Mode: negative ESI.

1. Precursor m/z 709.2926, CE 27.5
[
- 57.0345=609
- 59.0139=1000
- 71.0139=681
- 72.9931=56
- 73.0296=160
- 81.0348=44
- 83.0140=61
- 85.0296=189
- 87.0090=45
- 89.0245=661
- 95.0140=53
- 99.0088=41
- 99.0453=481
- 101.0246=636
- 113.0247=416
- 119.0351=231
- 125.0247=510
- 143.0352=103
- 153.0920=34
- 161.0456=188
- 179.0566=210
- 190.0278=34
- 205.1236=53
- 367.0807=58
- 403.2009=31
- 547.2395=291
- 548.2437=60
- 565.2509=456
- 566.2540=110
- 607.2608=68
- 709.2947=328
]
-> Composition C31H49O18-; not identified further.

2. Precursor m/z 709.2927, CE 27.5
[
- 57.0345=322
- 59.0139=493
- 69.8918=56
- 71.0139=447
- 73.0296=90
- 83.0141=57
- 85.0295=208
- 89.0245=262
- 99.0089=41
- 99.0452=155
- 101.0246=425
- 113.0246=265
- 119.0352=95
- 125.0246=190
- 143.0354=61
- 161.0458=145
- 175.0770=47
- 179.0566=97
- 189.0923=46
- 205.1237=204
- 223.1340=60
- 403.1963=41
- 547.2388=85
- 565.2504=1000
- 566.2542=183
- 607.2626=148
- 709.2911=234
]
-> Composition C31H49O18-; not identified further.

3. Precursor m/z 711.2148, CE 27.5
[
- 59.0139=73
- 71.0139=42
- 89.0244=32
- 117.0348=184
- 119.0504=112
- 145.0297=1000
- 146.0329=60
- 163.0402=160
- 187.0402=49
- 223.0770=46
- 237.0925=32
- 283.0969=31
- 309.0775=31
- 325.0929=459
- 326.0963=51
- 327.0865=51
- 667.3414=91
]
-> Composition C32H39O18-; not identified further.

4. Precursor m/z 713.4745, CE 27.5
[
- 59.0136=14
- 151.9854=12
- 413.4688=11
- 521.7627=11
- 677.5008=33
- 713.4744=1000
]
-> Unassigned.

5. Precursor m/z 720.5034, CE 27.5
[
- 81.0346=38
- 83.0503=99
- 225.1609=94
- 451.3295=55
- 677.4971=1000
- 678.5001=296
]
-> Not annotated.

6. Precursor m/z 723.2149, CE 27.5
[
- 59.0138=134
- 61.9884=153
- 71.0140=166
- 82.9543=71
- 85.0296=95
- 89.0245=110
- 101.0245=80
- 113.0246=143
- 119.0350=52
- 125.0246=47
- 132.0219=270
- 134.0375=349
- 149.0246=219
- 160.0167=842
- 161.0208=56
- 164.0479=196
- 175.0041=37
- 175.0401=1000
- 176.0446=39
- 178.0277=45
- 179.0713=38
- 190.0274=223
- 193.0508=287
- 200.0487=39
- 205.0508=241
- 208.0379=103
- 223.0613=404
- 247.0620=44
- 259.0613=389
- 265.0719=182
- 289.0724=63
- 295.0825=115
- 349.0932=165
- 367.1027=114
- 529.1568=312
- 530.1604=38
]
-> Composition C33H39O18-; not identified further. Likely class: Cinnamic acids and derivatives.

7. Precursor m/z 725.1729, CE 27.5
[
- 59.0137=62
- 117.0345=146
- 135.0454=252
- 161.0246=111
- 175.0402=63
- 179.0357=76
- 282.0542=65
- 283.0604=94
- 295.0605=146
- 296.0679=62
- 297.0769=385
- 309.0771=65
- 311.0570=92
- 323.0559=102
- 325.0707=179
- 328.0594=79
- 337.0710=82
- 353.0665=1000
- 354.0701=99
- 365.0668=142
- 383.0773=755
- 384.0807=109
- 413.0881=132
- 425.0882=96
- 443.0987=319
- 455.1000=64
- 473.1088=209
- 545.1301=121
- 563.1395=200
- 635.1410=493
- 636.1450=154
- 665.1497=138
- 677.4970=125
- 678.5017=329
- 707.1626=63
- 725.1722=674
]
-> Composition C35H33O17-; not identified further. Likely class: Flavonoids.

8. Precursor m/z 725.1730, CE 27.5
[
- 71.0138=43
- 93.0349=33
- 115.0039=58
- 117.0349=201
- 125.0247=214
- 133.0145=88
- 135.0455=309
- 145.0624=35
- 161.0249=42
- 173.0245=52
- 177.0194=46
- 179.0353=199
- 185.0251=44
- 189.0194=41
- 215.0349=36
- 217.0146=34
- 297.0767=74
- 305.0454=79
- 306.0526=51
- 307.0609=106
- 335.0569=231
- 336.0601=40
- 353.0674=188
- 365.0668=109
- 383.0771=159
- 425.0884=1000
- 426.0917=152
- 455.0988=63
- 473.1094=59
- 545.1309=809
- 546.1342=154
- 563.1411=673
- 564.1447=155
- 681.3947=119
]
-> Likely formula C35H34O17 ([M-H]-, ion C35H33O17-).

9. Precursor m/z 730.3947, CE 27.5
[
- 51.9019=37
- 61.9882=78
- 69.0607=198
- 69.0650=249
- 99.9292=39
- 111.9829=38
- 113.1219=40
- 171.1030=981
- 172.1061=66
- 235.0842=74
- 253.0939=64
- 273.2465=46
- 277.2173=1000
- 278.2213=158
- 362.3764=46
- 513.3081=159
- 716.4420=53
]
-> No confident match or formula.

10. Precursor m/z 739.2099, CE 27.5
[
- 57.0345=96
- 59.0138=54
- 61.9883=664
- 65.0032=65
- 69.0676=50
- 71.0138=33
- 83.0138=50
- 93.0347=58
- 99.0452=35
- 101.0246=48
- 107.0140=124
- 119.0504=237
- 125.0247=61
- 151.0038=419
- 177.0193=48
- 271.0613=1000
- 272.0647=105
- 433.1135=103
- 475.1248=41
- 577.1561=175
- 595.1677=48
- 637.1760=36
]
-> Composition C33H39O19-; not identified further. Likely class: Flavonoids.

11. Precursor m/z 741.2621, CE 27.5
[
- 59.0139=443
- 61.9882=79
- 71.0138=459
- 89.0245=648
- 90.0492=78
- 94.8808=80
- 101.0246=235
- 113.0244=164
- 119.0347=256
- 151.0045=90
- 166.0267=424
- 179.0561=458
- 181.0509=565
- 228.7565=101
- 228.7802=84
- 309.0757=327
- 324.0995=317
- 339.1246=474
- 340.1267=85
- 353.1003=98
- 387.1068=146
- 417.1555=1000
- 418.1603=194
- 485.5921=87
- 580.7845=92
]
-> Likely formula C34H46O18 ([M-H]-, ion C34H45O18-). Likely class: Lignan glycosides.
Candidates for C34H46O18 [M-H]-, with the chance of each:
Eleutheroside E, COc1cc(C2OCC3C(c4cc(OC)c(OC5OC(CO)C(O)C(O)C5O)c(OC)c4)OCC23)cc(OC)c1OC1OC(CO)C(O)C(O)C1O, p=0.18
COc1cc(C2OCC3C(c4cc(OC)c(OC5OC(COC6OC(CO)C(O)C(O)C6O)C(O)C(O)C5O)c(OC)c4)OCC23)cc(OC)c1O, p=0.12
COc1cc(C2OCC3C(c4cc(OC)c(OC5OC(CO)C(OC6OC(CO)C(O)C(O)C6O)C(O)C5O)c(OC)c4)OCC23)cc(OC)c1O (in silico), p=0.10
none of these, p=0.60

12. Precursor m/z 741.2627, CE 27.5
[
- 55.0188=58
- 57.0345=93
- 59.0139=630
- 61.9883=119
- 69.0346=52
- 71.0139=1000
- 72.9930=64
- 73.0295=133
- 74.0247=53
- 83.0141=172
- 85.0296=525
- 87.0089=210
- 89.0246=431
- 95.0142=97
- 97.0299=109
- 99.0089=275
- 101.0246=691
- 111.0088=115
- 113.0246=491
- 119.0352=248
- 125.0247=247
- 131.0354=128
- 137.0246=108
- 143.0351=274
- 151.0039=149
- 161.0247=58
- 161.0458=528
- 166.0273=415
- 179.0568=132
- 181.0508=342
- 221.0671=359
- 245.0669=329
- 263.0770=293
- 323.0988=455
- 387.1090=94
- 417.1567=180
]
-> Composition C34H45O18-; not identified further.

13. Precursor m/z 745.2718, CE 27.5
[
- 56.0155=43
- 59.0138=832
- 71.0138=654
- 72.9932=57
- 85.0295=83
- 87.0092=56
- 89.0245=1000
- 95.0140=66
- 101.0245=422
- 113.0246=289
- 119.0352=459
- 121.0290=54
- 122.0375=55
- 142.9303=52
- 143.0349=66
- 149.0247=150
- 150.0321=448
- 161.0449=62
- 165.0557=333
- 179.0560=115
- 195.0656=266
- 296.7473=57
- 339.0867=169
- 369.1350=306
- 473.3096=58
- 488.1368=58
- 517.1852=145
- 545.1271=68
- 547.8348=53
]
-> Likely formula C37H46O16 ([M-H]-, ion C37H45O16-).

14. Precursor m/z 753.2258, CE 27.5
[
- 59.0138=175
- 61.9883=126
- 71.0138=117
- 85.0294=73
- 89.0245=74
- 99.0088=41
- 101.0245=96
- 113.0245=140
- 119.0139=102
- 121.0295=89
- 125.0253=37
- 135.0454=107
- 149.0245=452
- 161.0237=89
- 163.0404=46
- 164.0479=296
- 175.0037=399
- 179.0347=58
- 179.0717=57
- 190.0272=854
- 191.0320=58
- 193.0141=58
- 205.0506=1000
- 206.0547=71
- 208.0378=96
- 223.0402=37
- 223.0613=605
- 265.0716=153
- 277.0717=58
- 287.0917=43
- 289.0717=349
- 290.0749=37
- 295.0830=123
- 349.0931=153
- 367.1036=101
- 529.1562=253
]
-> Formula C34H42O19, ion [M-H]-. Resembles 3',6-Disinapoylsucrose (COc1cc(C=CC(=O)OCC2OC(OC3(CO)OC(CO)C(O)C3OC(=O)C=Cc3cc(OC)c(O)c(OC)c3)C(O)C(O)C2O)cc(OC)c1O) but not peak for peak; possibly an isomer. Compound class: Phenylpropanoids and polyketides > Cinnamic acids and derivatives.

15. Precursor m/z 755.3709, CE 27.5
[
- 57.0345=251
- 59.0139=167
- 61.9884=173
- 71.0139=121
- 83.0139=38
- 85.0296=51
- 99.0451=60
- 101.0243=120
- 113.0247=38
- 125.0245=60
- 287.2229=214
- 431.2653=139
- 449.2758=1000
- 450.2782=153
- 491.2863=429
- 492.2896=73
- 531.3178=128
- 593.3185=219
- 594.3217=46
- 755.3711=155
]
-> Composition C34H59O18-; not identified further.

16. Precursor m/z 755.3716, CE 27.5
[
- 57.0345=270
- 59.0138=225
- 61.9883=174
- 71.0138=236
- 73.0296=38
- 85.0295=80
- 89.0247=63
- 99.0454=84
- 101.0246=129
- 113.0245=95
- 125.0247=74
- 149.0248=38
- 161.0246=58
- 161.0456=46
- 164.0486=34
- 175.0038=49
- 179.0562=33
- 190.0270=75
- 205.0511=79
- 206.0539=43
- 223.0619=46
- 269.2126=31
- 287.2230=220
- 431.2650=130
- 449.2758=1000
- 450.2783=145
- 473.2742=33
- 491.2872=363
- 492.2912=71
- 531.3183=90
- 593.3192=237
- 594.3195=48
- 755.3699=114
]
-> Composition C34H59O18-; not identified further.

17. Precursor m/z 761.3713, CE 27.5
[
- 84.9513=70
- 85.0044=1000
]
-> No annotation.

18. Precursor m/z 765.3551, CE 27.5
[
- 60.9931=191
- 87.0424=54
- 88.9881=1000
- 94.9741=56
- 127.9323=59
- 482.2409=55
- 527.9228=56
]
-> No annotation.
